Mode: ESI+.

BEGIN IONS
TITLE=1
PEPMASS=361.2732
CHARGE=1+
105.0691 100 C8H9+
91.0542 75 C7H7+
95.0854 59 C7H11+
93.0677 45
133.1002 41 C10H13+
119.0846 23 C9H11+
145.1031 22
143.0865 21
107.0852 20 C8H11+
128.0625 20 C10H8+•
END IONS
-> Composition C23H37O3+; not identified further. It comes off at 7.7 min.
Structure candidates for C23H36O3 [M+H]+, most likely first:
- O-Arachidonoyl Glycidol, CCCCCC=CCC=CCC=CCC=CCCCC(=O)OCC1CO1 (6%)
- none of these (94%)

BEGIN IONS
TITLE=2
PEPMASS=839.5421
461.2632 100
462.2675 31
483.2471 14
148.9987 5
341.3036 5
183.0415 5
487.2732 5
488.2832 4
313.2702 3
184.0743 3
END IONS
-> Unknown. It comes off at 7.8 min.

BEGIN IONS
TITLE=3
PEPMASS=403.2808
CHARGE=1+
85.0292 100 C4H5O2+
403.2789 14 precursor
86.0313 11
144.0994 6
400.3491 5
120.0796 4
145.1057 4
95.0874 4
117.0679 3
342.2788 3
END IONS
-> Composition C23H40NaO4+; not identified further. This ion alone may not settle the call. It comes off at 8.1 min.

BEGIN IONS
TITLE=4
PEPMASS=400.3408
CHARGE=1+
85.0283 100 C4H5O2+
400.3401 40 precursor
91.0534 23 C7H7+
145.1010 22 C11H13+
121.1020 19
144.1004 18 C7H14NO2+
107.0849 16 C8H11+
187.1468 16 C14H19+
93.0710 15
105.0702 15 C8H9+
END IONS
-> Level 3: CAR 16:0 | C23H45NO4 | [M+H]+. The spectrum gives chain length, not branching or attachment site. It comes off at 8.1 min.

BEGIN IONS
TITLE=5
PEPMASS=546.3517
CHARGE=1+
104.1064 100 C5H14NO+
487.2779 79 C23H45NaO7P+
146.9815 50 C2H5NaO4P+
488.2838 25
341.3125 14
184.0743 12
339.2813 10
485.2561 10
375.1722 9
86.0983 8
END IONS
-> Level 3: C26H54NO7P | [M+Na]+ | LPC 18:0 or isomer. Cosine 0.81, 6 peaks. It comes off at 8.1 min.

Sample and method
Sample origin: Mus musculus
Acquired on: maXis
Extract: methanol-water (7:3)
Background: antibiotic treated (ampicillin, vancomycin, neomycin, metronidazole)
Treatment: vehicle gavage
Health: healthy
Material: duodenum
Method: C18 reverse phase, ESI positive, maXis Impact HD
Data set: Antibiotic Mice All Tissue
MassIVE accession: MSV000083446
